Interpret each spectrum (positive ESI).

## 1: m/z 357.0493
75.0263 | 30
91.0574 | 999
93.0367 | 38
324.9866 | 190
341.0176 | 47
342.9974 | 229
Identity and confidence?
No annotation. tR 484 s.

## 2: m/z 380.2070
85.0650 | 160 C5H9O+
89.0598 | 164 C4H9O2+
95.0857 | 132 C7H11+
101.0598 | 224 C5H9O2+
253.1601 | 125
257.1541 | 133 C17H21O2+
271.1693 | 235 C18H23O2+
281.1537 | 170 C19H21O2+ (CH9NO4 lost)
285.1485 | 129 C18H21O3+ (C2H9NO3 lost)
299.1645 | 537 C19H23O3+ (CH7NO3 lost)
303.1593 | 164 C18H23O4+ (C2H7NO2 lost)
317.1384 | 134 C18H21O5+ (C2H9NO lost)
317.1750 | 601 C19H25O4+ (CH5NO2 lost)
327.1595 | 391 C20H23O4+ (2 H2O + NH3 lost)
345.1701 | 999 C20H25O5+ (H2O + NH3 lost)
363.1423 | 169
363.1807 | 985 C20H27O6+ (NH3 lost)
380.2072 | 184 precursor
What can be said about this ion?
Likely formula C20H26O6 ([M+NH4]+, ion C20H30NO6+). Confidence 0.96. tR 457 s.

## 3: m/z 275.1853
81.0702 | 28
83.0858 | 24
93.0701 | 22
95.0856 | 36
103.0755 | 39
109.1013 | 240 C8H13+
119.0856 | 28
130.1228 | 43
137.0962 | 24
155.1066 | 20
173.1177 | 20
199.1330 | 999 C11H19O3+ (C3H8O2 lost)
257.1548 | 33
What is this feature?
Likely formula C14H26O5 ([M+H]+, ion C14H27O5+). Class: Fatty Acyls. Confidence 0.96. tR 483 s.

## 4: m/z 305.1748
81.0701 | 216 C6H9+
93.0699 | 190 C7H9+
95.0857 | 219 C7H11+
107.0855 | 240 C8H11+
119.0856 | 223 C9H11+
121.1013 | 240 C9H13+
133.1014 | 229 C10H13+
145.1011 | 236 C11H13+
157.1012 | 177 C12H13+
159.1166 | 272 C12H15+
177.1277 | 192 C12H17O+
227.1427 | 180 C16H19O+ (C2H6O3 lost)
241.1581 | 207 C17H21O+ (CH2O2 + H2O lost)
245.1542 | 198 C16H21O2+ (C2H4O2 lost)
259.1711 | 272
287.1645 | 634 C18H23O3+ (H2O lost)
287.2030 | 194
305.1744 | 999 precursor
What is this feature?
Composition C18H25O4+; not identified further. Confidence 1.00. tR 469 s.
Chance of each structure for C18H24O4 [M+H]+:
  CC(C=CC1(O)C(C)=C(C2CC2)C(=O)CC1(C)C)=CC(=O)O 8%
  C=C1CCC(C2CC(=O)OC2=O)C(=O)CCC2C1CC2(C)C 6%
  something else 86%

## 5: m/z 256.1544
95.0492 | 148 C6H7O+
96.0526 | 41
99.0806 | 25
105.0336 | 405 C7H5O+
113.0598 | 92 C6H9O2+
117.0911 | 66 C6H13O2+
121.1012 | 25
127.0755 | 32
128.0787 | 28
161.1327 | 30
163.0755 | 999 C10H11O2+ (C3H11NO2 lost)
185.1327 | 23
203.1432 | 50
221.1539 | 115
239.1286 | 37
239.1653 | 58
What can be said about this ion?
Likely formula C13H18O4 ([M+NH4]+, ion C13H22NO4+). Class: Benzene and substituted derivatives. Confidence 0.99. tR 465 s.
Chance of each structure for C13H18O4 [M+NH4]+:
  1-(2-hydroxypropoxy)propan-2-yl benzoate, CC(O)COCC(C)OC(=O)c1ccccc1 8%
  2-(2-hydroxypropoxy)propyl benzoate, CC(O)COC(C)COC(=O)c1ccccc1 5%
  3-(3-hydroxypropoxy)propyl benzoate, O=C(OCCCOCCCO)c1ccccc1 4%
  something else 83%

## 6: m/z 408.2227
83.0493 | 999 C5H7O+
87.0442 | 247 C4H7O2+
101.0598 | 796 C5H9O2+
105.0548 | 78 C4H9O3+
155.0703 | 68 C8H11O3+
169.0861 | 225 C9H13O3+
187.0968 | 194 C9H15O4+
205.1068 | 100 C9H17O5+
273.1325 | 47 C13H21O6+
287.1497 | 41 C14H23O6+
327.1923 | 42
345.1700 | 73
345.2070 | 51
355.1920 | 41
373.1646 | 75
373.2022 | 81
391.1706 | 78
391.2136 | 50
What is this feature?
Likely formula C18H30O9 ([M+NH4]+, ion C18H34NO9+). Class: Carboxylic acids and derivatives. Confidence 0.99. tR 461 s.

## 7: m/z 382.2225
97.0649 | 206 C6H9O+
107.0855 | 181 C8H11+
115.0755 | 211 C6H11O2+
159.1173 | 175 C12H15+
219.1383 | 249 C14H19O2+
273.1492 | 193 C17H21O3+
273.1833 | 246
283.1698 | 344 C19H23O2+ (CH9NO4 lost)
287.1646 | 226 C18H23O3+ (C2H9NO3 lost)
301.1436 | 236 C18H21O4+ (C2H11NO2 lost)
301.1802 | 611 C19H25O3+ (CH7NO3 lost)
319.1540 | 333 C18H23O5+ (C2H9NO lost)
319.1909 | 423 C19H27O4+ (CH5NO2 lost)
329.1750 | 612 C20H25O4+ (2 H2O + NH3 lost)
347.1484 | 519
347.1860 | 999 C20H27O5+ (H2O + NH3 lost)
365.1587 | 435
365.1965 | 603 C20H29O6+ (NH3 lost)
Annotation?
Likely formula C20H28O6 ([M+NH4]+, ion C20H32NO6+). Confidence 0.97. tR 456 s.

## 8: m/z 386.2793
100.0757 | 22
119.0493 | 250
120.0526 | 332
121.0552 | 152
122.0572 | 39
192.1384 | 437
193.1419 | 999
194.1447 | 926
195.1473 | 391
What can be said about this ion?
Unassigned. tR 477 s.

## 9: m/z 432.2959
93.0698 | 60 C7H9+
95.0854 | 53 C7H11+
107.0857 | 103 C8H11+
109.1013 | 119 C8H13+
121.0649 | 160 C8H9O+
121.1012 | 64 C9H13+
127.1119 | 117 C8H15O+
135.0804 | 107 C9H11O+
137.0961 | 105 C9H13O+
139.0754 | 286 C8H11O2+
149.0963 | 94 C10H13O+
153.0913 | 57 C9H13O2+
155.1067 | 103 C9H15O2+
165.1278 | 52 C11H17O+
189.1276 | 219 C13H17O+
207.1380 | 999 C13H19O2+
225.1485 | 568 C13H21O3+
243.1592 | 331 C13H23O4+
Annotation?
Likely formula C22H38O7 ([M+NH4]+, ion C22H42NO7+). Confidence 0.99. tR 486 s.

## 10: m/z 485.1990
81.0700 | 19 C6H9+
95.0491 | 13 C6H7O+
99.0440 | 17 C5H7O2+
107.0858 | 16 C8H11+
149.0961 | 15 C10H13O+
192.1382 | 28
195.0628 | 137 C8H12NaO4+
201.1275 | 13
209.0785 | 168 C9H14NaO4+
213.0733 | 112 C8H14NaO5+
227.0889 | 70 C9H16NaO5+
281.0996 | 145 C12H18NaO6+
295.1156 | 325 C13H20NaO6+
299.1102 | 94 C12H20NaO7+
313.1262 | 179 C13H22NaO7+
381.1522 | 182 C17H26NaO8+
399.1624 | 150 C17H28NaO9+ (C4H6O2 lost)
485.1999 | 999 precursor
What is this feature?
Likely formula C21H34O11 ([M+Na]+, ion C21H34NaO11+). Class: Carboxylic acids and derivatives. Confidence 0.98. tR 478 s.
Chance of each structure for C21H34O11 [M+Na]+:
  COC(=O)CC(C)OC(=O)CC(C)OC(=O)CC(C)OC(=O)CC(C)OC(=O)CC(C)O (in silico) 20%
  something else 80%

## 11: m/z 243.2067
81.0701 | 39
88.1122 | 135 C5H14N+
96.0808 | 62 C6H10N+
109.1013 | 96 C8H13+
113.0597 | 999 C6H9O2+
121.0648 | 94 C8H9O+
155.1180 | 591 C8H15N2O+ (C5H12O lost)
157.0418 | 26
171.0803 | 23
225.1965 | 78 C13H25N2O+ (H2O lost)
243.2072 | 529 precursor
Which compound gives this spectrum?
Likely formula C13H26N2O2 ([M+H]+, ion C13H27N2O2+). Confidence 0.95. tR 485 s.

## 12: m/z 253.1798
95.0856 | 242 C7H11+
105.0700 | 246 C8H9+
107.0856 | 271 C8H11+
119.0856 | 428 C9H11+
121.1012 | 267 C9H13+
133.1012 | 342 C10H13+
143.0856 | 271
147.1169 | 335 C11H15+
149.0598 | 204
157.1013 | 394 C12H13+ (C3H12O3 lost)
159.1170 | 999 C12H15+ (C3H10O3 lost)
161.0962 | 197
173.1326 | 824 C13H17+ (C2H8O3 lost)
197.0809 | 212
199.1482 | 542 C15H19+ (3 H2O lost)
207.1380 | 407 C13H19O2+ (C2H6O lost)
217.1590 | 480 C15H21O+ (2 H2O lost)
235.1694 | 402 C15H23O2+ (H2O lost)
Which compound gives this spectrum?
Composition C15H25O3+; not identified further. Confidence 1.00. tR 483 s.

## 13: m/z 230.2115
81.0701 | 323 C6H9+
83.0857 | 342 C6H11+
93.0700 | 183 C7H9+
95.0856 | 441 C7H11+
97.0649 | 193 C6H9O+
97.1012 | 466 C7H13+
107.0856 | 273 C8H11+
109.1013 | 163 C8H13+
111.0805 | 187 C7H11O+
111.1169 | 153 C8H15+
121.1013 | 466 C9H13+
125.0962 | 184 C8H13O+
135.1169 | 369 C10H15+ (C3H13NO2 lost)
139.1118 | 162
177.1639 | 999 C13H21+ (2 H2O + NH3 lost)
195.1745 | 539 C13H23O+ (H2O + NH3 lost)
212.2010 | 256 C13H26NO+ (H2O lost)
230.2109 | 155 precursor
Identity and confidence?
Composition C13H28NO2+; not identified further. Class: Fatty Acyls. Confidence 0.99. tR 458 s.

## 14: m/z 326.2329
93.0700 | 59 C7H9+
95.0857 | 47 C7H11+
107.0856 | 47 C8H11+
109.1013 | 146 C8H13+
111.0807 | 55 C7H11O+
119.0856 | 46 C9H11+
135.1169 | 54 C10H15+
137.0597 | 48 C8H9O2+
137.0962 | 51 C9H13O+
154.0870 | 91 C8H12NO2+
154.1227 | 999 C9H16NO+
172.1333 | 530 C9H18NO2+
193.0263 | 56
233.0944 | 57
273.1852 | 57 C18H25O2+ (2 H2O + NH3 lost)
291.1595 | 88
291.1956 | 61 C18H27O3+ (H2O + NH3 lost)
309.1696 | 60
Identity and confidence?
Composition C18H32NO4+; not identified further. Confidence 1.00. tR 471 s.

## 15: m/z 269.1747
81.0701 | 34
93.0699 | 41 C7H9+
95.0856 | 51 C7H11+
99.0440 | 31
100.0757 | 65
107.0856 | 51 C8H11+
109.1012 | 40 C8H13+
111.0805 | 57 C7H11O+
113.0962 | 47 C7H13O+
125.0962 | 999 C8H13O+
139.0754 | 59 C8H11O2+
145.1012 | 33
167.1070 | 34
195.1016 | 36
205.1592 | 34
233.1540 | 106 C15H21O2+ (2 H2O lost)
251.1647 | 99 C15H23O3+ (H2O lost)
269.1765 | 120 precursor
Best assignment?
Composition C15H25O4+; not identified further. Confidence 1.00. tR 462 s.

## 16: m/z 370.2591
85.0650 | 314 C5H9O+
95.0492 | 270 C6H7O+
107.0856 | 318 C8H11+
149.0963 | 424 C10H13O+
154.1227 | 269 C9H16NO+
197.1328 | 465 C15H17+
205.1223 | 271
257.1902 | 463 C18H25O+
289.1804 | 284 C18H25O3+ (C2H11NO2 lost)
289.2164 | 548 C19H29O2+ (CH7NO3 lost)
299.2013 | 541 C20H27O2+ (H9NO3 lost)
307.1544 | 285
317.1752 | 308
317.2118 | 999 C20H29O3+ (2 H2O + NH3 lost)
335.1485 | 328
335.1858 | 962
353.1597 | 572
353.1971 | 259
Identity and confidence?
Composition C20H36NO5+; not identified further. Confidence 0.97. tR 455 s.

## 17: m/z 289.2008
79.0544 | 74 C6H7+
81.0701 | 291 C6H9+
85.0649 | 204 C5H9O+
93.0700 | 112 C7H9+
95.0856 | 153 C7H11+
97.0648 | 105 C6H9O+
99.0805 | 265 C6H11O+
109.1013 | 309 C8H13+
117.0911 | 89 C6H13O2+
119.0856 | 121 C9H11+
121.1012 | 247 C9H13+
137.0961 | 270 C9H13O+
139.1118 | 999 C9H15O+
155.1068 | 192 C9H15O2+
157.1225 | 900 C9H17O2+
173.1176 | 205 C9H17O3+
271.1071 | 129
271.1918 | 295
What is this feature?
Composition C15H29O5+; not identified further. Confidence 0.98. tR 461 s.

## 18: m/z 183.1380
79.0545 | 149 C6H7+
81.0701 | 999 C6H9+
85.0649 | 257 C5H9O+ (C6H10O lost)
91.0543 | 156 C7H7+ (C4H12O2 lost)
93.0700 | 176 C7H9+ (C4H10O2 lost)
95.0856 | 892 C7H11+ (C4H8O2 lost)
97.0649 | 149 C6H9O+ (C5H10O lost)
105.0700 | 218 C8H9+ (C3H10O2 lost)
107.0856 | 115 C8H11+ (C3H8O2 lost)
109.1013 | 83 C8H13+ (C3H6O2 lost)
119.0856 | 211 C9H11+ (C2H8O2 lost)
121.1013 | 125 C9H13+ (C2H6O2 lost)
123.0805 | 105 C8H11O+ (C3H8O lost)
123.1169 | 155 C9H15+ (C2H4O2 lost)
147.1169 | 291 C11H15+ (2 H2O lost)
165.0103 | 354
165.1275 | 245 C11H17O+ (H2O lost)
183.1380 | 136 precursor
Best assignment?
Composition C11H19O2+; not identified further. Confidence 1.00. tR 468 s.

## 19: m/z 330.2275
95.0856 | 179 C7H11+
105.0700 | 141 C8H9+
119.0856 | 232 C9H11+
121.1013 | 153 C9H13+
133.1013 | 185 C10H13+
143.0855 | 213 C11H11+
147.1169 | 238 C11H15+
157.1013 | 279 C12H13+
159.1169 | 939 C12H15+
161.0964 | 190 C11H13O+
173.1326 | 708 C13H17+
177.1273 | 151 C12H17O+
187.1481 | 208 C14H19+
199.1481 | 681 C15H19+
217.1590 | 804 C15H21O+
235.1695 | 999 C15H23O2+ (C2H9NO3 lost)
253.1799 | 310 C15H25O3+ (C2H7NO2 lost)
256.1546 | 601 C13H22NO4+ (C4H10O lost)
What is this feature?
Composition C17H32NO5+; not identified further. Confidence 1.00. tR 485 s.

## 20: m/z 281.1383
81.0701 | 64 C6H9+
95.0855 | 94 C7H11+
107.0856 | 76 C8H11+
109.0650 | 72 C7H9O+
111.0441 | 243 C6H7O2+
113.0233 | 99 C5H5O3+
119.0857 | 63 C9H11+
121.1014 | 61 C9H13+
123.0806 | 108 C8H11O+
133.1014 | 65 C10H13+
151.0756 | 179 C9H11O2+
179.0704 | 999 C10H11O3+
203.1430 | 61 C14H19O+ (CH2O4 lost)
217.1589 | 64
221.1531 | 59
245.1543 | 86
263.1641 | 123
281.1391 | 126 precursor
What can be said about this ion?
Composition C15H21O5+; not identified further. Confidence 1.00. tR 462 s.

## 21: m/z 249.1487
95.0492 | 187 C6H7O+
107.0856 | 200 C8H11+
121.1013 | 185 C9H13+
133.1015 | 107 C10H13+
137.0599 | 402 C8H9O2+
145.1013 | 131 C11H13+
151.0755 | 330 C9H11O2+ (C6H10O lost)
157.1013 | 100 C12H13+ (C3H8O3 lost)
161.0968 | 104 C11H13O+ (C4H8O2 lost)
173.0962 | 107 C12H13O+ (C3H8O2 lost)
185.1325 | 105 C14H17+ (CH2O2 + H2O lost)
189.0911 | 260 C12H13O2+ (C3H8O lost)
189.1279 | 138 C13H17O+ (C2H4O2 lost)
203.1431 | 168 C14H19O+ (CH2O2 lost)
213.1282 | 97 C15H17O+ (2 H2O lost)
231.1381 | 566 C15H19O2+ (H2O lost)
232.0754 | 168
249.1484 | 999 precursor
Identity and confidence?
Likely formula C15H20O3 ([M+H]+, ion C15H21O3+). Confidence 0.93. tR 470 s.

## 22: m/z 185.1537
79.0544 | 87 C6H7+
81.0701 | 297 C6H9+
83.0858 | 134 C6H11+
85.0649 | 272 C5H9O+
93.0700 | 374 C7H9+ (C4H12O2 lost)
95.0856 | 106 C7H11+ (C4H10O2 lost)
97.1013 | 110 C7H13+ (C4H8O2 lost)
107.0856 | 468 C8H11+ (C3H10O2 lost)
109.1013 | 999 C8H13+ (C3H8O2 lost)
111.0805 | 76 C7H11O+ (C4H10O lost)
114.0914 | 75
117.9799 | 79
121.1012 | 245 C9H13+ (C2H8O2 lost)
123.1169 | 193 C9H15+ (C2H6O2 lost)
143.0856 | 73
149.1326 | 472 C11H17+ (2 H2O lost)
167.0072 | 378
185.1538 | 607 precursor
Identity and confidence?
Likely formula C11H20O2 ([M+H]+, ion C11H21O2+). Confidence 0.88. tR 463 s.

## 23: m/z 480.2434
83.0493 | 999 C5H7O+
87.0442 | 730 C4H7O2+
101.0599 | 378 C5H9O2+
105.0548 | 132 C4H9O3+
155.0704 | 753 C8H11O3+
169.0860 | 333 C9H13O3+
173.0810 | 316 C8H13O4+
187.0970 | 109 C9H15O4+
191.0916 | 171 C8H15O5+
192.1377 | 67 C12H18NO+
255.1231 | 59 C13H19O5+
259.1176 | 131 C12H19O6+
273.1341 | 176 C13H21O6+
277.1278 | 82 C12H21O7+
291.1441 | 72 C13H23O7+
359.1700 | 58 C17H27O8+
377.1808 | 52 C17H29O9+
445.2252 | 64
What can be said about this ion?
Likely formula C21H34O11 ([M+NH4]+, ion C21H38NO11+). Class: Carboxylic acids and derivatives. Confidence 1.00. tR 478 s.

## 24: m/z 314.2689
81.0701 | 24
83.0857 | 31
93.0699 | 21
95.0856 | 35
98.0600 | 55 C5H8NO+
109.1012 | 112 C8H13+
111.0805 | 26
111.1165 | 30
119.0858 | 34
137.0961 | 35
142.1591 | 950 C9H20N+
144.0655 | 215 C6H10NO3+
154.1227 | 417 C9H16NO+
172.1332 | 999 C9H18NO2+
233.1539 | 26
261.1492 | 21
279.1586 | 33
297.1324 | 20
What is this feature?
Composition C18H36NO3+; not identified further. Confidence 0.99. tR 459 s.

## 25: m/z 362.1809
81.0700 | 21
83.0493 | 51 C5H7O+
83.0855 | 23
93.0697 | 21
95.0855 | 24
101.0598 | 24
107.0857 | 26
111.0440 | 66 C6H7O2+
127.0751 | 22
129.0547 | 29
145.1012 | 21
155.0704 | 540 C8H11O3+
163.1120 | 26
173.0810 | 401 C8H13O4+
217.1071 | 229 C10H17O5+
299.1638 | 33
327.1592 | 45
345.1545 | 999 C16H25O8+ (NH3 lost)
What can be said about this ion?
Likely formula C16H24O8 ([M+NH4]+, ion C16H28NO8+). Class: Carboxylic acids and derivatives. Confidence 0.98. tR 459 s.
Chance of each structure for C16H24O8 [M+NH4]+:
  1,4,11,14-tetraoxacycloicosane-5,10,15,20-tetrone, O=C1CCCCC(=O)OCCOC(=O)CCCCC(=O)OCCO1 43%
  1,6,11,16-tetraoxacycloicosane-2,5,12,15-tetrone, O=C1CCC(=O)OCCCCOC(=O)CCC(=O)OCCCCO1 3%
  something else 54%

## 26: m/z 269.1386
95.0856 | 23
107.0492 | 21
107.0854 | 21
109.0649 | 25
111.0442 | 36
121.1011 | 20
123.0806 | 26
125.0597 | 43 C7H9O2+
125.0962 | 23
135.0441 | 35
153.0547 | 999 C8H9O3+
171.0653 | 129 C8H11O4+ (C6H10O lost)
195.0652 | 89 C10H11O4+ (C4H10O lost)
213.0758 | 812 C10H13O5+ (C4H8 lost)
233.1538 | 28
251.1646 | 28
What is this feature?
Likely formula C14H20O5 ([M+H]+, ion C14H21O5+). Confidence 0.96. tR 472 s.

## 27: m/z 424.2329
95.0855 | 290 C7H11+
107.0857 | 267 C8H11+
133.1015 | 284 C10H13+
194.0448 | 311 C9H8NO4+
297.1853 | 308 C20H25O2+
325.1803 | 480 C21H25O3+ (CH9NO4 lost)
329.1755 | 347 C20H25O4+ (C2H9NO3 lost)
343.1530 | 329
343.1909 | 779 C21H27O4+ (CH7NO3 lost)
347.1851 | 335 C20H27O5+ (C2H7NO2 lost)
353.1749 | 344 C22H25O4+ (H9NO3 lost)
361.1646 | 686 C20H25O6+ (C2H9NO lost)
361.2021 | 430 C21H29O5+ (CH5NO2 lost)
371.1862 | 674 C22H27O5+ (2 H2O + NH3 lost)
389.1581 | 676
389.1968 | 999 C22H29O6+ (H2O + NH3 lost)
407.1603 | 549
407.2159 | 594
What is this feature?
Composition C22H34NO7+; not identified further. Confidence 1.00. tR 456 s.

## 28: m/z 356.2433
93.0701 | 191 C7H9+
95.0856 | 181 C7H11+
109.0648 | 176 C7H9O+
109.1012 | 207 C8H13+
133.1013 | 394 C10H13+
135.0806 | 328 C9H11O+
136.0884 | 378 C9H12O+•
140.1072 | 338 C8H14NO+
154.1227 | 927 C9H16NO+
157.1012 | 260 C12H13+
168.1384 | 999 C10H18NO+
172.1332 | 370 C9H18NO2+
175.1119 | 683 C12H15O+
186.1490 | 508 C10H20NO2+
193.1224 | 503 C12H17O2+
320.2224 | 206 C19H30NO3+ (2 H2O lost)
321.1695 | 338
338.2340 | 176
What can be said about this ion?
Likely formula C19H33NO5 ([M+H]+, ion C19H34NO5+). Confidence 0.71. tR 473 s.

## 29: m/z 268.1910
91.0541 | 34
95.0857 | 51 C7H11+
96.0809 | 305 C6H10N+
98.0966 | 81 C6H12N+
109.1012 | 118 C8H13+
114.0915 | 147 C6H12NO+
119.0855 | 100 C9H11+
126.0914 | 104 C7H12NO+
137.0962 | 730 C9H13O+
163.0579 | 57
177.0733 | 41
201.1595 | 33
222.1855 | 40
223.1152 | 151
232.1701 | 33
233.1544 | 65 C15H21O2+ (H2O + NH3 lost)
250.1803 | 999 C15H24NO2+ (H2O lost)
251.1638 | 49 C15H23O3+ (NH3 lost)
What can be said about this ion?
Composition C15H26NO3+; not identified further. Confidence 1.00. tR 480 s.
Chance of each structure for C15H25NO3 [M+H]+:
  2-[1-[(2-oxoazepan-1-yl)methyl]cyclohexyl]acetic acid, O=C(O)CC1(CN2CCCCCC2=O)CCCCC1 25%
  something else 75%

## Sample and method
Source given for the study: environmental samples
Acquired on: Q Exactive
Study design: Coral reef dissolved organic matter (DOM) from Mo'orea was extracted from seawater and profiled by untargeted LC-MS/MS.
Setting: coral reef, Mo'orea
Material: seawater DOM (PPL extract)
Method: Q Exactive LC-MS/MS, PPL extract
Title: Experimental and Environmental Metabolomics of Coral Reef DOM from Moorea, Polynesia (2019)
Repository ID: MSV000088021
